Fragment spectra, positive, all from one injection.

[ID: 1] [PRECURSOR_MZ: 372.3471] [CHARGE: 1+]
• 60.045; 0.066
• 95.086; 0.058 <C7H11+>
• 97.101; 0.070 <C7H13+>
• 116.105; 0.109
• 119.085; 0.047 <C9H11+>
• 135.118; 0.052
• 252.269; 0.229 <C17H34N+>
• 254.282; 0.089 <C17H36N+>
• 256.265; 0.044
• 264.265; 0.196
• 265.254; 0.088
• 270.278; 0.257 <C17H36NO+>
• 271.283; 0.082
• 282.279; 1.000 <C18H36NO+ (C4H10O2 lost)>
• 283.282; 0.185
• 300.290; 0.741 <C18H38NO2+ (C4H8O lost)>
• 301.293; 0.111
• 372.349; 0.161 <C22H46NO3+ (precursor)>
END
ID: Ion C22H46NO3+, likely [M+H]+ of C22H45NO3; structure open. (p = 0.92). RT = 450 s

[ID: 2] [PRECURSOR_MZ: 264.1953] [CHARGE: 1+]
• 122.060; 0.056 <C7H8NO+>
• 147.067; 0.202 <C9H9NO+•>
• 151.062; 0.051 <C8H9NO2+•>
• 161.082; 0.044
• 165.077; 0.173
• 166.125; 0.035
• 174.092; 0.057
• 188.107; 0.048
• 189.113; 0.070
• 190.123; 0.035 <C12H16NO+ (C4H10O lost)>
• 204.138; 0.184 <C13H18NO+ (C3H8O lost)>
• 205.140; 0.030
• 208.133; 0.198 <C12H18NO2+ (C4H8 lost)>
• 221.140; 0.036
• 230.153; 0.030 <C15H20NO+ (CH6O lost)>
• 246.185; 0.342 <C16H24NO+ (H2O lost)>
• 247.189; 0.058
• 264.195; 1.000 <C16H26NO2+ (precursor)>
END
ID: Ion C16H26NO2+, likely [M+H]+ of C16H25NO2; structure open. (p = 0.88). RT = 454 s

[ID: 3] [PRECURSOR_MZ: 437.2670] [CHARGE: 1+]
• 81.070; 0.066 <C6H9+>
• 95.084; 0.069 <C7H11+>
• 98.984; 0.274 <H4O4P+>
• 111.081; 0.068
• 121.102; 0.098
• 134.095; 0.080
• 135.116; 0.094 <C10H15+>
• 149.131; 0.094 <C11H17+>
• 155.010; 0.664 <C3H8O5P+>
• 155.083; 0.066
• 173.018; 0.115
• 184.072; 0.075
• 247.244; 0.065
• 265.254; 0.154
• 306.275; 0.143
• 339.289; 1.000 <C21H39O3+ (H3PO4 lost)>
• 340.290; 0.297
• 409.323; 0.077
END
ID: Level 3: C21H41O7P | [M+H]+ | LPA 18:1 or isomer. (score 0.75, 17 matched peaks). RT = 455 s

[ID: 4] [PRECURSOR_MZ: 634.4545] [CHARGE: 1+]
• 89.059; 0.361 <C4H9O2+>
• 121.065; 0.162 <C8H9O+>
• 131.068; 0.081
• 133.085; 0.862 <C6H13O3+>
• 165.089; 0.236
• 177.111; 0.420 <C8H17O4+>
• 184.072; 0.315
• 209.117; 0.144 <C12H17O3+>
• 247.206; 0.656 <C17H27O+>
• 248.207; 0.180
• 273.221; 0.115 <C19H29O+>
• 291.231; 1.000 <C19H31O2+>
• 292.234; 0.223
• 335.258; 0.144 <C21H35O3+>
• 491.289; 0.179
• 617.426; 0.365 <C33H61O10+ (NH3 lost)>
• 618.420; 0.128
• 634.451; 0.291 <C33H64NO10+ (precursor)>
END
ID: Tentative: Nonoxynol-9 (C33H60O10, [M+NH4]+), CCCCCCCCCc1ccc(OCCOCCOCCOCCOCCOCCOCCOCCOCCO)cc1, or a close isomer. RT = 457 s

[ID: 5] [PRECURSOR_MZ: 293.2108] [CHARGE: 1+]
• 95.051; 0.239
• 107.049; 0.061 <C7H7O+>
• 149.095; 0.076 <C10H13O+>
• 151.112; 1.000 <C10H15O+>
• 152.118; 0.101
• 163.115; 0.045
• 184.077; 0.063
END
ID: Ion formula C18H29O3+; adduct and structure open. (p = 0.99). RT = 461 s.
Possible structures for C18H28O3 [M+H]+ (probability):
- FA 18:4+1O, CCC=CCC1C(=O)C=CC1CCCCCCCC(=O)O 0.07
- 12,13(S)-EOTrE, CCC=CCC1OC1=CC=CCCCCCCCC(=O)O 0.04
- something else 0.89

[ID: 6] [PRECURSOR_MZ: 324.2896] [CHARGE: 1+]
• 67.055; 0.194
• 79.055; 0.184 <C6H7+>
• 81.070; 0.710 <C6H9+>
• 91.054; 0.175 <C7H7+>
• 93.070; 0.271 <C7H9+>
• 95.085; 0.959 <C7H11+>
• 105.070; 0.171 <C8H9+>
• 107.085; 0.234 <C8H11+>
• 109.101; 0.496 <C8H13+>
• 119.085; 0.197 <C9H11+>
• 121.101; 0.219 <C9H13+>
• 123.117; 0.218 <C9H15+>
• 133.101; 0.279 <C10H13+>
• 135.116; 0.194 <C10H15+>
• 147.116; 0.228 <C11H15+>
• 161.132; 0.155 <C12H17+>
• 306.280; 1.000 <C20H36NO+ (H2O lost)>
• 307.267; 0.354
END
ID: Ion formula C20H38NO2+; adduct and structure open. (p = 1.00). RT = 462 s

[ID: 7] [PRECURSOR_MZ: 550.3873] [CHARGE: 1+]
• 86.096; 0.031
• 104.107; 0.200 <C5H14NO+>
• 125.000; 0.045 <C2H6O4P+>
• 184.073; 1.000 <C5H15NO4P+>
• 185.075; 0.050
• 258.110; 0.034
• 367.322; 0.034
• 532.376; 0.057 <C28H55NO6P+ (H2O lost)>
• 550.387; 0.314 <C28H57NO7P+ (precursor)>
END
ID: Fragments are those of a lysophosphatidylcholine. Mass fits LPC 20:1, C28H56NO7P, as [M+H]+. Double-bond position and branching are not determined. RT = 467 s

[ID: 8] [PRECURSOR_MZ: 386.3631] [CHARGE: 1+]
• 60.047; 0.052
• 95.084; 0.033
• 109.099; 0.027
• 130.122; 0.153 <C7H16NO+>
• 252.269; 0.174 <C17H34N+>
• 253.273; 0.026
• 254.284; 0.068 <C17H36N+>
• 255.290; 0.028
• 264.268; 0.196
• 265.252; 0.039
• 270.279; 0.260 <C17H36NO+>
• 271.283; 0.051
• 282.279; 1.000 <C18H36NO+>
• 283.282; 0.155
• 300.289; 0.711 <C18H38NO2+ (C5H10O lost)>
• 301.294; 0.116
• 368.352; 0.054 <C23H46NO2+ (H2O lost)>
• 386.361; 0.236 <C23H48NO3+ (precursor)>
END
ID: Ion C23H48NO3+, likely [M+H]+ of C23H47NO3; structure open. (p = 0.73). RT = 468 s

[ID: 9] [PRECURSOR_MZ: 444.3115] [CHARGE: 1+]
• 81.070; 0.025 <C6H9+>
• 91.054; 0.025 <C7H7+>
• 95.085; 0.032 <C7H11+>
• 109.103; 0.024
• 119.048; 0.078 <C8H7O+>
• 123.044; 0.113 <C7H7O2+>
• 136.075; 1.000 <C8H10NO+>
• 137.077; 0.091
• 147.041; 0.081
• 158.078; 0.021
• 165.054; 0.570 <C9H9O3+>
• 166.059; 0.069
• 182.080; 0.370 <C9H12NO3+>
• 183.083; 0.039
• 184.071; 0.063
• 307.266; 0.025
END
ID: C27H41NO4, seen as [M+H]+: FA 18:2 amide of tyrosine. The chain is known only by its carbons and double bonds. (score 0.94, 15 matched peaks). RT = 470 s

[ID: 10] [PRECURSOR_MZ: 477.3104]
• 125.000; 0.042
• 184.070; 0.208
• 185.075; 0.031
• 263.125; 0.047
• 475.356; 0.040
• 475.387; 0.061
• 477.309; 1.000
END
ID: No confident match or formula. RT = 471 s

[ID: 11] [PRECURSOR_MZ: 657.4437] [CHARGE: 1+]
• 86.096; 0.040 <C5H12N+>
• 168.139; 0.030 <C10H18NO+>
• 186.149; 0.122 <C10H20NO2+>
• 196.133; 1.000 <C11H18NO2+>
• 197.136; 0.139
• 214.143; 0.625 <C11H20NO3+>
• 215.147; 0.090
• 314.196; 0.257 <C16H28NO5+>
• 315.199; 0.045
• 414.250; 0.043
• 427.280; 0.234 <C22H39N2O6+>
• 428.284; 0.070
• 527.334; 0.368
• 528.337; 0.116
• 549.316; 0.036
• 640.417; 0.465 <C33H58N3O9+ (NH3 lost)>
• 641.419; 0.174
• 642.424; 0.034
END
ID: [M+NH4]+ of Enniatin B (C33H57N3O9); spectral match. CC(C)C1OC(=O)C(C(C)C)N(C)C(=O)C(C(C)C)OC(=O)C(C(C)C)N(C)C(=O)C(C(C)C)OC(=O)C(C(C)C)N(C)C1=O. RT = 474 s

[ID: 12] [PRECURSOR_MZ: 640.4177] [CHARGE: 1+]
• 86.097; 0.076 <C5H12N+>
• 168.138; 0.035 <C10H18NO+>
• 186.148; 0.204 <C10H20NO2+>
• 196.133; 1.000 <C11H18NO2+>
• 197.136; 0.117
• 214.143; 0.719 <C11H20NO3+>
• 215.146; 0.093
• 314.196; 0.375 <C16H28NO5+>
• 315.199; 0.072
• 414.249; 0.050 <C21H36NO7+>
• 427.281; 0.240 <C22H39N2O6+>
• 428.283; 0.060
• 527.332; 0.276
• 528.335; 0.084
• 640.417; 0.151 <C33H58N3O9+ (precursor)>
END
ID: Neutral formula C33H57N3O9 ([M+H]+); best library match Enniatin B, SMILES CC(C)C1OC(=O)C(C(C)C)N(C)C(=O)C(C(C)C)OC(=O)C(C(C)C)N(C)C(=O)C(C(C)C)OC(=O)C(C(C)C)N(C)C1=O. Possibly an in-source product of scan 11. RT = 474 s

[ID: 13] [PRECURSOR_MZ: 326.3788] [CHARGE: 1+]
• 186.222; 0.166 <C12H28N+>
• 187.226; 0.025
• 326.378; 1.000 <C22H48N+ (precursor)>
END
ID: [M]+ of C22H48N: Didecyl-dimethylammonium, CCCCCCCCCC[N+](C)(C)CCCCCCCCCC, or an isomer much like it. Likely class: Organonitrogen compounds. (p = 0.96). RT = 477 s.
Possible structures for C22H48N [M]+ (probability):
- Didecyl-dimethylammonium, CCCCCCCCCC[N+](C)(C)CCCCCCCCCC 0.96
- something else 0.04

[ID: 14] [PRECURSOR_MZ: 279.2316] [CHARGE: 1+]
• 67.054; 0.312 <C5H7+>
• 79.055; 0.116 <C6H7+>
• 81.070; 0.746 <C6H9+>
• 93.069; 0.188 <C7H9+>
• 95.085; 1.000 <C7H11+>
• 96.088; 0.103
• 107.084; 0.224
• 109.101; 0.906 <C8H13+>
• 121.101; 0.137 <C9H13+>
• 123.117; 0.291 <C9H15+>
• 131.085; 0.131 <C10H11+>
• 133.101; 0.116 <C10H13+>
• 135.117; 0.193 <C10H15+>
• 137.130; 0.109
• 145.100; 0.120 <C11H13+>
• 149.131; 0.106 <C11H17+>
• 187.148; 0.094
• 279.232; 0.138 <C18H31O2+ (precursor)>
END
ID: [M+H]+ of FA 18:3, C18H30O2; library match, given at the level the spectrum supports. The chain is known only by its carbons and double bonds. RT = 491 s

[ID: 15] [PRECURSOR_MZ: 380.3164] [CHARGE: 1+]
• 67.055; 0.089 <C5H7+>
• 72.081; 0.680 <C4H10N+>
• 79.053; 0.047 <C6H7+>
• 81.070; 0.117 <C6H9+>
• 93.070; 0.065 <C7H9+>
• 95.085; 0.272 <C7H11+>
• 109.102; 0.138
• 118.086; 1.000 <C5H12NO2+>
• 119.089; 0.094
• 121.099; 0.050
• 123.114; 0.067
• 133.101; 0.085 <C10H13+>
• 135.115; 0.062
• 149.129; 0.052
• 161.133; 0.069
• 175.147; 0.063 <C13H19+>
• 263.237; 0.065 <C18H31O+>
• 334.314; 0.043
END
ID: Ion C23H42NO3+, likely [M+H]+ of C23H41NO3; structure open. Likely class: Carboxylic acids and derivatives. (p = 0.93). RT = 501 s

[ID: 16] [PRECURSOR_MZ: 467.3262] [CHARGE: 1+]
• 132.081; 0.076 <C9H10N+>
• 144.080; 0.046 <C10H10N+>
• 146.060; 0.124 <C9H8NO+>
• 159.091; 0.307 <C10H11N2+>
• 160.096; 0.033
• 170.059; 0.036 <C11H8NO+>
• 184.074; 0.045
• 188.070; 1.000 <C11H10NO2+>
• 189.074; 0.117
• 205.096; 0.130 <C11H13N2O2+>
• 465.293; 0.028
END
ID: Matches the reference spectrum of FA 18:2 amide of tryptophan: C29H42N2O3, ion [M+H]+. RT = 501 s

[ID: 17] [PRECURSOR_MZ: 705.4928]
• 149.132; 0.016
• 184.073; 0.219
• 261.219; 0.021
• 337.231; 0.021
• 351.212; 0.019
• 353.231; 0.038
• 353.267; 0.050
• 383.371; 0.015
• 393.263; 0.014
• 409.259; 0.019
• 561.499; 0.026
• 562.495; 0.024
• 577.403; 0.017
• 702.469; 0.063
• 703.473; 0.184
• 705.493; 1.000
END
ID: No confident match or formula. RT = 505 s

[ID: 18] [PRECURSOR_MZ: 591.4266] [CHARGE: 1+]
• 107.088; 0.031
• 111.046; 0.038
• 184.074; 0.095
• 307.264; 0.063 <C20H35O2+>
• 411.305; 0.037
• 411.362; 1.000 <C29H47O+>
• 412.365; 0.319
• 413.366; 0.055
• 429.376; 0.039
• 588.355; 0.037
• 588.440; 0.044
• 589.366; 0.032
• 589.434; 0.115
END
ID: Ion C35H59O7+, likely [M+H]+ of C35H58O7; structure open. (p = 0.93). RT = 512 s.
Possible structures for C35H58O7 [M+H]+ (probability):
- CCC(CCC(C)C1CCC2C3C(=O)C=C4CC(OC5OC(CO)C(O)C(O)C5O)CCC4(C)C3CCC12C)C(C)C 0.47
- something else 0.53

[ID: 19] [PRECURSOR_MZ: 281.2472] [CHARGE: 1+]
• 81.070; 0.553 <C6H9+>
• 83.086; 0.525
• 91.053; 0.327 <C7H7+>
• 93.069; 0.417 <C7H9+>
• 95.085; 1.000 <C7H11+>
• 97.101; 0.541 <C7H13+>
• 105.070; 0.630 <C8H9+>
• 107.085; 0.783 <C8H11+>
• 109.101; 0.867 <C8H13+>
• 119.085; 0.654 <C9H11+>
• 121.100; 0.586 <C9H13+>
• 123.117; 0.501 <C9H15+>
• 133.100; 0.942 <C10H13+>
• 135.116; 0.430 <C10H15+>
• 147.117; 0.708 <C11H15+>
• 149.133; 0.327 <C11H17+>
• 161.133; 0.426
• 175.149; 0.349
END
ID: Ion formula C18H33O2+; adduct and structure open. Likely class: Fatty Acyls. (p = 1.00). RT = 516 s

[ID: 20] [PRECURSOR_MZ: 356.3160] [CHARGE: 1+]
• 71.086; 0.042 <C5H11+>
• 72.081; 0.655 <C4H10N+>
• 85.102; 0.059
• 95.084; 0.118
• 109.101; 0.071 <C8H13+>
• 118.086; 1.000 <C5H12NO2+>
• 119.089; 0.044
• 123.114; 0.080
END
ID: Ion C21H42NO3+, likely [M+H]+ of C21H41NO3; structure open. (p = 0.97). RT = 519 s.
Possible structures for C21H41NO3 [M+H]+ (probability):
- N-Palmitoyl valine, CCCCCCCCCCCCCCCC(=O)NC(C(=O)O)C(C)C 0.30
- 2-(hexadecanoylamino)pentanoic acid, CCCCCCCCCCCCCCCC(=O)NC(CCC)C(=O)O 0.04
- something else 0.66

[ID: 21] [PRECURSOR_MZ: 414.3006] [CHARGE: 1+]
• 81.070; 0.037 <C6H9+>
• 93.069; 0.031
• 95.085; 0.056 <C7H11+>
• 108.080; 0.043 <C7H10N+>
• 121.101; 0.036 <C9H13+>
• 124.075; 0.056 <C7H10NO+>
• 126.091; 0.078 <C7H12NO+>
• 135.067; 0.059
• 136.075; 0.107 <C8H10NO+>
• 152.070; 0.055 <C8H10NO2+>
• 154.086; 0.052 <C8H12NO2+>
• 160.076; 0.040 <C10H10NO+>
• 175.099; 0.040
• 211.168; 0.041 <C13H23O2+>
• 274.183; 0.031
• 386.305; 0.787 <C25H40NO2+ (CO lost)>
• 387.308; 0.193
• 414.300; 1.000 <C26H40NO3+ (precursor)>
END
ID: Precursor ion composition C26H40NO3+; no structure assigned. RT = 530 s

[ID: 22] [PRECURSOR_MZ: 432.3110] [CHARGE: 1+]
• 95.086; 0.059
• 108.081; 0.044 <C7H10N+>
• 121.101; 0.059 <C9H13+>
• 124.076; 0.089 <C7H10NO+>
• 126.091; 0.304 <C7H12NO+>
• 128.071; 0.063 <C6H10NO2+>
• 132.101; 0.056 <C6H14NO2+>
• 136.074; 0.171
• 152.070; 1.000 <C8H10NO2+>
• 153.074; 0.097
• 154.087; 0.204 <C8H12NO2+>
• 170.081; 0.068 <C8H12NO3+>
• 175.149; 0.044
• 184.073; 0.047
• 386.305; 0.487 <C25H40NO2+ (CH2O2 lost)>
• 387.311; 0.182
• 414.300; 0.648 <C26H40NO3+ (H2O lost)>
• 415.303; 0.154
END
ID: Ion formula C26H42NO4+; adduct and structure open. (p = 0.98). RT = 531 s

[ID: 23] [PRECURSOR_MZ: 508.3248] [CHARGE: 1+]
• 119.048; 0.065 <C8H7O+>
• 149.056; 0.048 <C7H10NaO2+>
• 264.268; 0.425 <C18H34N+>
• 265.272; 0.101
• 282.277; 0.048 <C18H36NO+>
• 306.279; 0.178 <C20H36NO+>
• 324.288; 0.075 <C20H38NO2+>
• 327.265; 0.051 <C21H36NaO+>
• 366.297; 0.058 <C20H41NNaO3+>
• 388.281; 0.160
• 389.286; 0.076
• 426.323; 0.095 <C24H44NO5+ (C2H3NaO2 lost)>
• 448.305; 1.000 <C26H42NO5+ (H5NaO2 lost)>
• 449.308; 0.350
• 450.310; 0.053
• 463.353; 0.047
• 491.353; 0.071
• 508.324; 0.667 <C26H47NNaO7+ (precursor)>
END
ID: Ion C26H47NNaO7+, likely [M+Na]+ of C26H47NO7; structure open. (p = 0.97). RT = 532 s.
Possible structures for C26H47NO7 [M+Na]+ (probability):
- [(2S,3S,4R)-2-acetamido-3,4-diacetyloxyoctadecyl] acetate, CCCCCCCCCCCCCCC(OC(C)=O)C(OC(C)=O)C(COC(C)=O)NC(C)=O 0.33
- CC(=O)NC(COC(C)=O)C(OC(C)=O)C(CCCCCCCCCCCC(C)C)OC(C)=O (in silico) 0.07
- [(2R,3R,6S)-2-acetamido-3,6-diacetyloxyoctadecyl] acetate, CCCCCCCCCCCCC(CCC(OC(C)=O)C(COC(C)=O)NC(C)=O)OC(C)=O 0.05
- something else 0.55

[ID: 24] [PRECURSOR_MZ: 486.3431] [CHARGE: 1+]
• 184.073; 0.127 <C9H12O4+•>
• 264.268; 1.000 <C18H34N+>
• 265.254; 0.296
• 266.258; 0.054
• 282.277; 0.238 <C18H36NO+>
• 283.285; 0.051
• 306.279; 0.195 <C20H36NO+>
• 307.282; 0.071
• 324.289; 0.176 <C20H38NO2+>
• 325.292; 0.078
• 366.304; 0.074
• 367.299; 0.049
• 384.309; 0.116 <C22H42NO4+>
• 426.320; 0.206 <C24H44NO5+ (C2H4O2 lost)>
• 427.325; 0.065
• 483.344; 0.059
• 484.383; 0.063
• 484.417; 0.074
END
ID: Ion C26H48NO7+, likely [M+H]+ of C26H47NO7; structure open. Likely class: Carboxylic acids and derivatives. (p = 0.98). RT = 533 s.
Possible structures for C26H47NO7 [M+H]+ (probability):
- [(2S,3S,4R)-2-acetamido-3,4-diacetyloxyoctadecyl] acetate, CCCCCCCCCCCCCCC(OC(C)=O)C(OC(C)=O)C(COC(C)=O)NC(C)=O 0.45
- CC(=O)NC(COC(C)=O)C(OC(C)=O)C(CCCCCCCCCCCC(C)C)OC(C)=O (in silico) 0.09
- something else 0.46

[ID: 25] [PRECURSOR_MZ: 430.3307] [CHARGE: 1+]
• 91.053; 0.021
• 95.084; 0.023
• 103.056; 0.021
• 120.080; 1.000 <C8H10N+>
• 121.084; 0.119
• 131.049; 0.046 <C9H7O+>
• 149.058; 0.036
• 150.094; 0.045
• 165.093; 0.037
• 166.086; 0.447 <C9H12NO2+>
• 167.090; 0.048
• 184.073; 0.062
• 266.285; 0.053 <C18H36N+>
• 267.285; 0.033
• 308.294; 0.032
• 326.299; 0.030
• 368.319; 0.029
• 428.316; 0.063
END
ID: Ion C27H44NO3+, likely [M+H]+ of C27H43NO3; structure open. Likely class: Carboxylic acids and derivatives. (p = 0.98). RT = 538 s

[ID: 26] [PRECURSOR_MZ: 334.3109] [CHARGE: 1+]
• 69.070; 0.033 <C5H9+>
• 72.081; 0.072 <C4H10N+>
• 98.059; 0.441 <C5H8NO+>
• 107.083; 0.026
• 109.099; 0.038
• 126.091; 0.082 <C7H12NO+>
• 140.106; 0.157 <C8H14NO+>
• 154.122; 0.182 <C9H16NO+>
• 168.136; 0.138
• 180.141; 0.026
• 182.153; 0.112 <C11H20NO+>
• 196.168; 0.051 <C12H22NO+>
• 210.186; 0.058 <C13H24NO+>
• 224.201; 0.070 <C14H26NO+>
• 250.214; 0.032
• 252.232; 0.027 <C16H30NO+ (C6H10 lost)>
• 266.248; 0.027 <C17H32NO+ (C5H8 lost)>
• 334.310; 1.000 <C22H40NO+ (precursor)>
END
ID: Ion formula C22H40NO+; adduct and structure open. (p = 1.00). RT = 543 s

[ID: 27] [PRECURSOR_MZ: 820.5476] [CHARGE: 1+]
• 86.097; 0.043 <C5H12N+>
• 146.981; 0.167 <C2H5NaO4P+>
• 184.073; 0.614
• 185.077; 0.056
• 597.490; 0.045
• 637.482; 1.000
• 638.485; 0.411
• 639.486; 0.114
• 761.473; 0.631 <C41H71NaO9P+ (C3H9N lost)>
• 762.477; 0.299
• 763.480; 0.071
• 817.575; 0.040
• 818.588; 0.060
• 820.548; 0.821 <C44H80NNaO9P+ (precursor)>
END
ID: Ion C44H80NNaO9P+, likely [M+Na]+ of C44H80NO9P; structure open. (p = 0.94). RT = 554 s

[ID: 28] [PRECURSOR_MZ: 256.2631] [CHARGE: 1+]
• 69.071; 0.036
• 70.065; 0.110 <C4H8N+>
• 83.085; 0.047 <C6H11+>
• 84.081; 0.172 <C5H10N+>
• 95.088; 0.034
• 97.102; 0.036 <C7H13+>
• 98.098; 0.046
• 224.231; 0.034
• 238.253; 0.230 <C16H32N+ (H2O lost)>
• 256.263; 1.000 <C16H34NO+ (precursor)>
END
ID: Ion C16H34NO+, likely [M+H]+ of C16H33NO; structure open. (p = 0.98). RT = 555 s

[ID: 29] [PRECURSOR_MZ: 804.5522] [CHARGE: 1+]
• 86.096; 0.041 <C5H12N+>
• 146.981; 0.332 <C2H5NaO4P+>
• 164.993; 0.025
• 184.073; 1.000
• 185.076; 0.130
• 186.077; 0.048
• 599.503; 0.119 <C39H67O4+>
• 600.505; 0.048
• 621.485; 0.293
• 622.490; 0.132
• 623.494; 0.042
• 745.477; 0.244 <C41H71NaO8P+ (C3H9N lost)>
• 746.480; 0.128 <C41H72NaO8P+•>
• 747.488; 0.036
• 782.559; 0.028
• 783.564; 0.035
• 801.583; 0.021
• 804.552; 0.457 <C44H80NNaO8P+ (precursor)>
END
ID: Ion formula C44H80NNaO8P+; adduct and structure open. (p = 0.98). RT = 562 s

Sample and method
Source given for the study: food metagenome
MS platform: maXis
Material: Grain_mixture_only_brewing
Setting: solid material, frozen
Food category: food_source_plant
Method: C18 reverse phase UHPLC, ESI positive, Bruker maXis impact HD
Extract: ethanol-water (19:1)
Study: GFOP - Food - Beverage - Data set 1
